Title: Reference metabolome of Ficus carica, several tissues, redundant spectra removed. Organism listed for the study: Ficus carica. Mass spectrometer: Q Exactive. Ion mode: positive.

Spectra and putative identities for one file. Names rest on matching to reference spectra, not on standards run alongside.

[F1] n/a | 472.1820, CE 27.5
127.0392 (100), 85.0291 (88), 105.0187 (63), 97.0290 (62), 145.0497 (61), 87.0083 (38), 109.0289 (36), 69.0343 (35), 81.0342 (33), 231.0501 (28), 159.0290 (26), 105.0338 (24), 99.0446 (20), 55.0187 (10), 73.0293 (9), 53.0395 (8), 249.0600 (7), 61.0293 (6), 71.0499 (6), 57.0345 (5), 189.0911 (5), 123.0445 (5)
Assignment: Ion C21H30NO11+, likely [M+NH4]+ of C21H26O11; structure open. Estimated probability 0.98.
Annotated peaks: 53.0395 C4H5+ | 55.0187 C3H3O+ | 57.0345 C3H5O+ | 61.0293 C2H5O2+ | 69.0343 C4H5O+ | 71.0499 C4H7O+ | 73.0293 C3H5O2+ | 81.0342 C5H5O+ | 85.0291 C4H5O2+ | 87.0083 C3H3O3+ | 97.0290 C5H5O2+ | 99.0446 C5H7O2+ | 105.0187 C3H5O4+ | 105.0338 C7H5O+ | 109.0289 C6H5O2+ | 123.0445 C7H7O2+ | 127.0392 C6H7O3+ | 145.0497 C6H9O4+ | 159.0290 C6H7O5+ | 189.0911 C12H13O2+ | 231.0501 C9H11O7+ | 249.0600 C9H13O8+

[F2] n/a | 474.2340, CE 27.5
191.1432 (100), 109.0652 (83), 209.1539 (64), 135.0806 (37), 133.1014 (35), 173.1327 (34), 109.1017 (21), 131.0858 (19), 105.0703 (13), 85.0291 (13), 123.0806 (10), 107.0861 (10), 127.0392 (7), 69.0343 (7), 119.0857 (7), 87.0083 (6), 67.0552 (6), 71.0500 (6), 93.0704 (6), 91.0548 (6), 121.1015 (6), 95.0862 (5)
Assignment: Ion C22H36NO10+, likely [M+NH4]+ of C22H32O10; structure open. Estimated probability 0.99.
Annotated peaks: 67.0552 C5H7+ | 69.0343 C4H5O+ | 71.0500 C4H7O+ | 85.0291 C4H5O2+ | 87.0083 C3H3O3+ | 91.0548 C7H7+ | 93.0704 C7H9+ | 95.0862 C7H11+ | 105.0703 C8H9+ | 107.0861 C8H11+ | 109.0652 C7H9O+ | 109.1017 C8H13+ | 119.0857 C9H11+ | 121.1015 C9H13+ | 123.0806 C8H11O+ | 127.0392 C6H7O3+ | 131.0858 C10H11+ | 133.1014 C10H13+ | 135.0806 C9H11O+ | 173.1327 C13H17+ | 191.1432 C13H19O+ | 209.1539 C13H21O2+

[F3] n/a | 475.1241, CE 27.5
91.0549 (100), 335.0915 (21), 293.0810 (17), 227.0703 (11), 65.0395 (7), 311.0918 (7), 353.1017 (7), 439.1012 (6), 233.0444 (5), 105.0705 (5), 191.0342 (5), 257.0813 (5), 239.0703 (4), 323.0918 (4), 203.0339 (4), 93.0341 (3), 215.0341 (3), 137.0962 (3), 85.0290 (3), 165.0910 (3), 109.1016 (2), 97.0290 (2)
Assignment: Best ion formula, uncertain: C23H23O11+. Estimated probability 0.83.
Annotated peaks: 65.0395 C5H5+ | 91.0549 C7H7+ | 105.0705 C8H9+ | 191.0342 C10H7O4+ | 227.0703 C14H11O3+ | 233.0444 C12H9O5+ | 239.0703 C15H11O3+ | 257.0813 C15H13O4+ | 293.0810 C18H13O4+ | 311.0918 C18H15O5+ | 335.0915 C20H15O5+ | 353.1017 C20H17O6+

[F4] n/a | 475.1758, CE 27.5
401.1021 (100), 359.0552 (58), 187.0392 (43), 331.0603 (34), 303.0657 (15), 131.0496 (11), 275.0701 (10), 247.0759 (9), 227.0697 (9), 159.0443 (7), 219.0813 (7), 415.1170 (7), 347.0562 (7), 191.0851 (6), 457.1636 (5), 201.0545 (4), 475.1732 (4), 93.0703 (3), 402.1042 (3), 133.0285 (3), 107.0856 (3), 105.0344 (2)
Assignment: Best ion formula, uncertain: C28H27O7+. Estimated probability 0.70.
Annotated peaks: 131.0496 C9H7O+ | 159.0443 C10H7O2+ | 187.0392 C11H7O3+ | 191.0851 C15H11+ | 201.0545 C12H9O3+ | 219.0813 C16H11O+ | 227.0697 C14H11O3+ | 247.0759 C17H11O2+ | 275.0701 C18H11O3+ | 303.0657 C19H11O4+ | 331.0603 C20H11O5+ | 347.0562 C20H11O6+ | 359.0552 C21H11O6+ | 401.1021 C24H17O6+ | 475.1732 precursor

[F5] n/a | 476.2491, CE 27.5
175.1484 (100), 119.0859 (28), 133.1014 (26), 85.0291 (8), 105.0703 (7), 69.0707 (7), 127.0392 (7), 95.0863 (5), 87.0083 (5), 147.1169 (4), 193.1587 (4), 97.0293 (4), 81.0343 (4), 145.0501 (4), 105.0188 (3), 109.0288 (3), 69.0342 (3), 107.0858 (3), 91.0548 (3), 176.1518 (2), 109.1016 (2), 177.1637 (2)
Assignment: Ion C22H38NO10+, likely [M+NH4]+ of C22H34O10; structure open. Likely class: Prenol lipids. Estimated probability 0.98.
Annotated peaks: 69.0707 C5H9+ | 85.0291 C4H5O2+ | 87.0083 C3H3O3+ | 95.0863 C7H11+ | 105.0703 C8H9+ | 119.0859 C9H11+ | 127.0392 C6H7O3+ | 133.1014 C10H13+ | 147.1169 C11H15+ | 175.1484 C13H19+ | 193.1587 C13H21O+

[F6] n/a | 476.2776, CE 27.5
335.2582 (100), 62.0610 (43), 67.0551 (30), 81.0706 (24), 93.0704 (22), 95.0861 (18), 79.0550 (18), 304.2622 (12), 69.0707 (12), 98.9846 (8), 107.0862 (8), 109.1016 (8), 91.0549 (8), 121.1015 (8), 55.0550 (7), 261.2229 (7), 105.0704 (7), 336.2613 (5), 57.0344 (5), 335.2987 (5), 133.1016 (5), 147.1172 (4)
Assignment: Fragments are those of a lysophosphatidylethanolamine. Mass fits LPE 18:3, C23H42NO7P, as [M+H]+.
Annotated peaks: 55.0550 C4H7+ | 57.0344 C3H5O+ | 62.0610 C2H8NO+ | 67.0551 C5H7+ | 69.0707 C5H9+ | 79.0550 C6H7+ | 81.0706 C6H9+ | 91.0549 C7H7+ | 93.0704 C7H9+ | 95.0861 C7H11+ | 98.9846 H4O4P+ | 105.0704 C8H9+ | 107.0862 C8H11+ | 109.1016 C8H13+ | 121.1015 C9H13+ | 133.1016 C10H13+ | 147.1172 C11H15+ | 335.2582 C21H35O3+

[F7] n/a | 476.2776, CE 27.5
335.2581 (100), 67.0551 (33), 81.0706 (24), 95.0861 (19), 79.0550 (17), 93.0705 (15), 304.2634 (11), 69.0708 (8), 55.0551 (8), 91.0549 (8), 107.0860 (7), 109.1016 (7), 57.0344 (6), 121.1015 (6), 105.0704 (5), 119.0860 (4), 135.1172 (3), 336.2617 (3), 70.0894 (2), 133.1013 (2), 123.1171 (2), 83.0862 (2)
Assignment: Fragments are those of a lysophosphatidylethanolamine. Mass fits LPE 18:3, C23H42NO7P, as [M+H]+.
Annotated peaks: 55.0551 C4H7+ | 57.0344 C3H5O+ | 67.0551 C5H7+ | 69.0708 C5H9+ | 79.0550 C6H7+ | 81.0706 C6H9+ | 91.0549 C7H7+ | 93.0705 C7H9+ | 95.0861 C7H11+ | 105.0704 C8H9+ | 107.0860 C8H11+ | 109.1016 C8H13+ | 121.1015 C9H13+ | 304.2634 C20H34NO+ | 335.2581 C21H35O3+

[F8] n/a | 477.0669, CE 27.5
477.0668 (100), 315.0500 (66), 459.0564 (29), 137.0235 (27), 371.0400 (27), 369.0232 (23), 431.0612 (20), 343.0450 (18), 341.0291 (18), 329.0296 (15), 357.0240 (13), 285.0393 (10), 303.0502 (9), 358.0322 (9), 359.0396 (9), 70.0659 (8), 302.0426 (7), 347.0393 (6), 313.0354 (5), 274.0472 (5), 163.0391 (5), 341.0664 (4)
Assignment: Formula only (level 4): ion C21H17O13+; adduct uncertain.
Annotated peaks: 137.0235 C7H5O3+ | 163.0391 C9H7O3+ | 285.0393 C15H9O6+ | 302.0426 C15H10O7+• | 303.0502 C15H11O7+ | 313.0354 C16H9O7+ | 315.0500 C16H11O7+ | 329.0296 C16H9O8+ | 341.0291 C17H9O8+ | 341.0664 C18H13O7+ | 343.0450 C17H11O8+ | 347.0393 C16H11O9+ | 357.0240 C17H9O9+ | 358.0322 C17H10O9+• | 359.0396 C17H11O9+ | 371.0400 C18H11O9+ | 431.0612 C20H15O11+ | 459.0564 C21H15O12+ | 477.0668 precursor

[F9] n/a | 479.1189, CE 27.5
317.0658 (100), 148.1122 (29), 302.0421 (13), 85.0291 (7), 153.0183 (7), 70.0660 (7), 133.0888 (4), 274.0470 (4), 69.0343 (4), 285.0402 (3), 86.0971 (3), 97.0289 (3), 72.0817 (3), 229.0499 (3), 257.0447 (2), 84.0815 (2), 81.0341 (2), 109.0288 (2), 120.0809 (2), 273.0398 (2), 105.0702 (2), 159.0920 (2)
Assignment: Level 3: C22H22O12 | [M+H]+ | Isorhamnetin-3-O-glucoside or isomer | COc1cc(-c2oc3cc(O)cc(O)c3c(=O)c2OC2OC(CO)C(O)C(O)C2O)ccc1O. Compound class: Flavonoids.
Annotated peaks: 85.0291 C4H5O2+ | 97.0289 C5H5O2+ | 153.0183 C7H5O4+ | 229.0499 C13H9O4+ | 257.0447 C14H9O5+ | 273.0398 C14H9O6+ | 285.0402 C15H9O6+ | 302.0421 C15H10O7+• | 317.0658 C16H13O7+

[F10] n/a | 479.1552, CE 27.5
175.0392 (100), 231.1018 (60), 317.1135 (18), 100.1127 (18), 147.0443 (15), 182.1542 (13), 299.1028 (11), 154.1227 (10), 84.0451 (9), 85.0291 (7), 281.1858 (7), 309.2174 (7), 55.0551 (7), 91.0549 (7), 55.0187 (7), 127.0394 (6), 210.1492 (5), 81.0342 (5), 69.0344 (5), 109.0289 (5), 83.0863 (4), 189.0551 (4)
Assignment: Composition C23H27O11+; not identified further. Estimated probability 0.94.
Annotated peaks: 55.0187 C3H3O+ | 55.0551 C4H7+ | 69.0344 C4H5O+ | 81.0342 C5H5O+ | 83.0863 C6H11+ | 85.0291 C4H5O2+ | 91.0549 C7H7+ | 109.0289 C6H5O2+ | 127.0394 C6H7O3+ | 147.0443 C9H7O2+ | 175.0392 C10H7O3+ | 231.1018 C14H15O3+

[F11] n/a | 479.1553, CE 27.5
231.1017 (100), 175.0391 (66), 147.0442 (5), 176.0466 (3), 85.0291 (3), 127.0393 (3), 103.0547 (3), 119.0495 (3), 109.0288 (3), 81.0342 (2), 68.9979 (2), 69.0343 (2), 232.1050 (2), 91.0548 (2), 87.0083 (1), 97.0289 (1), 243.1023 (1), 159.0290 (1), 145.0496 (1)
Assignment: Composition C23H27O11+; not identified further. Likely class: Coumarins and derivatives. Estimated probability 0.99.
Annotated peaks: 147.0442 C9H7O2+ | 175.0391 C10H7O3+ | 231.1017 C14H15O3+

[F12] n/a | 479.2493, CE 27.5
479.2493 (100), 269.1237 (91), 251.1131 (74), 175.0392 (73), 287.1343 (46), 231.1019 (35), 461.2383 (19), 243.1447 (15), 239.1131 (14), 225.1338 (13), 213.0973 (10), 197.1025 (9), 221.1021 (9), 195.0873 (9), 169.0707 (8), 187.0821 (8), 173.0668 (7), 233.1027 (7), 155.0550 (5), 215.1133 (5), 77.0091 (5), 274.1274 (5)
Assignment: Unassigned.

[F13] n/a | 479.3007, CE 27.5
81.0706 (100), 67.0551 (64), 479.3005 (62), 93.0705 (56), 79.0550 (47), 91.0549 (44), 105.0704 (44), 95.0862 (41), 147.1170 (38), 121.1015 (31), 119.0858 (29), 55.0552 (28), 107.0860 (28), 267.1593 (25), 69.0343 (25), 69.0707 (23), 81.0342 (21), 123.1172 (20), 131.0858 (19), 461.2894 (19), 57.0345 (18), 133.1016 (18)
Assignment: Composition C27H43O7+; not identified further. Estimated probability 0.93.
Annotated peaks: 55.0552 C4H7+ | 57.0345 C3H5O+ | 67.0551 C5H7+ | 69.0343 C4H5O+ | 69.0707 C5H9+ | 79.0550 C6H7+ | 81.0342 C5H5O+ | 81.0706 C6H9+ | 91.0549 C7H7+ | 93.0705 C7H9+ | 95.0862 C7H11+ | 105.0704 C8H9+ | 107.0860 C8H11+ | 119.0858 C9H11+ | 121.1015 C9H13+ | 123.1172 C9H15+ | 131.0858 C10H11+ | 133.1016 C10H13+ | 147.1170 C11H15+ | 267.1593 C15H23O4+ | 461.2894 C27H41O6+ | 479.3005 precursor

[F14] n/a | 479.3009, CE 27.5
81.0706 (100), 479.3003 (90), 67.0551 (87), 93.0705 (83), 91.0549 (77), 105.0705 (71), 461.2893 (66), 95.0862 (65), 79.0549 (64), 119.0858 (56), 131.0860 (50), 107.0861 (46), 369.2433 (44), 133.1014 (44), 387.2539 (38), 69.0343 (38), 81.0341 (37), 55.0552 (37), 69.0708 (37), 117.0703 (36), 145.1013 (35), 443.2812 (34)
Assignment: Composition C27H43O7+; not identified further. Estimated probability 0.93.
Annotated peaks: 55.0552 C4H7+ | 67.0551 C5H7+ | 69.0343 C4H5O+ | 69.0708 C5H9+ | 79.0549 C6H7+ | 81.0341 C5H5O+ | 81.0706 C6H9+ | 91.0549 C7H7+ | 93.0705 C7H9+ | 95.0862 C7H11+ | 105.0705 C8H9+ | 107.0861 C8H11+ | 117.0703 C9H9+ | 119.0858 C9H11+ | 131.0860 C10H11+ | 133.1014 C10H13+ | 145.1013 C11H13+ | 369.2433 C24H33O3+ | 387.2539 C24H35O4+ | 443.2812 C27H39O5+ | 461.2893 C27H41O6+ | 479.3003 precursor

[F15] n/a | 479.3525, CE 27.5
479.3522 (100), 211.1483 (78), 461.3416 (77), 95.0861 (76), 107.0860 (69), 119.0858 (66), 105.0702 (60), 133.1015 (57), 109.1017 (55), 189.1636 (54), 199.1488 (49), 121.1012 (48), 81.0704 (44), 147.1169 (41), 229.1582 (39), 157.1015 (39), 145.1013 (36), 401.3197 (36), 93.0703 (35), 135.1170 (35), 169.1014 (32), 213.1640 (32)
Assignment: Composition C32H47O3+; not identified further. Estimated probability 1.00.
Annotated peaks: 81.0704 C6H9+ | 93.0703 C7H9+ | 95.0861 C7H11+ | 105.0702 C8H9+ | 107.0860 C8H11+ | 109.1017 C8H13+ | 119.0858 C9H11+ | 121.1012 C9H13+ | 133.1015 C10H13+ | 135.1170 C10H15+ | 145.1013 C11H13+ | 147.1169 C11H15+ | 157.1015 C12H13+ | 169.1014 C13H13+ | 189.1636 C14H21+ | 199.1488 C15H19+ | 211.1483 C16H19+ | 213.1640 C16H21+ | 229.1582 C16H21O+ | 461.3416 C32H45O2+ | 479.3522 precursor

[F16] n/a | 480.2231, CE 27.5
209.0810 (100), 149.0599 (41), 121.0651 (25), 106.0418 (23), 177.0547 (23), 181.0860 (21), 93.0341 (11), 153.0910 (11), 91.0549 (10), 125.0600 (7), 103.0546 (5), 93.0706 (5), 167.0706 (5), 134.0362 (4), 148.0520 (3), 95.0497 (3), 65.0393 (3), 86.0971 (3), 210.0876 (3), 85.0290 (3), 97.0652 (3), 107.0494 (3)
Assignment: Ion C24H34NO9+, likely [M+NH4]+ of C24H30O9; structure open. Estimated probability 0.94.
Annotated peaks: 91.0549 C7H7+ | 93.0341 C6H5O+ | 93.0706 C7H9+ | 103.0546 C8H7+ | 106.0418 C7H6O+• | 121.0651 C8H9O+ | 125.0600 C7H9O2+ | 149.0599 C9H9O2+ | 153.0910 C9H13O2+ | 167.0706 C9H11O3+ | 177.0547 C10H9O3+ | 181.0860 C10H13O3+ | 209.0810 C11H13O4+

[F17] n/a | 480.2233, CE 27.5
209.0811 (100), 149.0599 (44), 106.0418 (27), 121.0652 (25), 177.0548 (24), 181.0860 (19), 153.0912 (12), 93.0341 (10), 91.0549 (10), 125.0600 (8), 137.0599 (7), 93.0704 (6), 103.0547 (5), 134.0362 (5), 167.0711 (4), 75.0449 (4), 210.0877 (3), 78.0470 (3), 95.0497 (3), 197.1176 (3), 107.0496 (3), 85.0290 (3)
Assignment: Ion C24H34NO9+, likely [M+NH4]+ of C24H30O9; structure open. Estimated probability 0.94.
Annotated peaks: 75.0449 C3H7O2+ | 91.0549 C7H7+ | 93.0341 C6H5O+ | 93.0704 C7H9+ | 103.0547 C8H7+ | 106.0418 C7H6O+• | 121.0652 C8H9O+ | 125.0600 C7H9O2+ | 137.0599 C8H9O2+ | 149.0599 C9H9O2+ | 153.0912 C9H13O2+ | 167.0711 C9H11O3+ | 177.0548 C10H9O3+ | 181.0860 C10H13O3+ | 209.0811 C11H13O4+

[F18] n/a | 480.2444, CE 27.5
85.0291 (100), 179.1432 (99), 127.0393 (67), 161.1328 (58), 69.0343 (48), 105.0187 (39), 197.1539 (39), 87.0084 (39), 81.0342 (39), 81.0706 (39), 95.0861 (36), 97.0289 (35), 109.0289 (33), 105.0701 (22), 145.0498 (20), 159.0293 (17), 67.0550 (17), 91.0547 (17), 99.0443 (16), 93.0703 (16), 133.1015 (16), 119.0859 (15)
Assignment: Ion C21H38NO11+, likely [M+NH4]+ of C21H34O11; structure open. Estimated probability 0.95.
Annotated peaks: 67.0550 C5H7+ | 69.0343 C4H5O+ | 81.0342 C5H5O+ | 81.0706 C6H9+ | 85.0291 C4H5O2+ | 87.0084 C3H3O3+ | 91.0547 C7H7+ | 93.0703 C7H9+ | 95.0861 C7H11+ | 97.0289 C5H5O2+ | 99.0443 C5H7O2+ | 105.0187 C3H5O4+ | 105.0701 C8H9+ | 109.0289 C6H5O2+ | 119.0859 C9H11+ | 127.0393 C6H7O3+ | 133.1015 C10H13+ | 145.0498 C6H9O4+ | 159.0293 C6H7O5+ | 161.1328 C12H17+ | 179.1432 C12H19O+ | 197.1539 C12H21O2+

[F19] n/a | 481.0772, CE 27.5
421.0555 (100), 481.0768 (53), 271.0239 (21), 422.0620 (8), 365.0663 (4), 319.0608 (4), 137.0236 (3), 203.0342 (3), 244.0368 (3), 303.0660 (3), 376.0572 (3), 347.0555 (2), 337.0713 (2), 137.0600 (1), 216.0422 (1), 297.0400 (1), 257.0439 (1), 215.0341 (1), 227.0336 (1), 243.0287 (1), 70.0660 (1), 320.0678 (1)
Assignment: Unassigned.

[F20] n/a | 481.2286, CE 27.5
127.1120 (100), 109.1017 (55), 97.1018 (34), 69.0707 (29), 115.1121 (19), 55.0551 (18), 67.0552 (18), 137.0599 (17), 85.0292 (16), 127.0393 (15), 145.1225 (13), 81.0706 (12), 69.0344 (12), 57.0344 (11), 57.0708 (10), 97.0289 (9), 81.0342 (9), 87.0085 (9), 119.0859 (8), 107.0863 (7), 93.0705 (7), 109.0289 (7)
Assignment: Composition C21H37O12+; not identified further. Estimated probability 0.98.
Annotated peaks: 55.0551 C4H7+ | 57.0344 C3H5O+ | 57.0708 C4H9+ | 67.0552 C5H7+ | 69.0344 C4H5O+ | 69.0707 C5H9+ | 81.0342 C5H5O+ | 81.0706 C6H9+ | 85.0292 C4H5O2+ | 87.0085 C3H3O3+ | 93.0705 C7H9+ | 97.0289 C5H5O2+ | 97.1018 C7H13+ | 107.0863 C8H11+ | 109.0289 C6H5O2+ | 109.1017 C8H13+ | 115.1121 C7H15O+ | 119.0859 C9H11+ | 127.0393 C6H7O3+ | 127.1120 C8H15O+ | 137.0599 C8H9O2+ | 145.1225 C8H17O2+
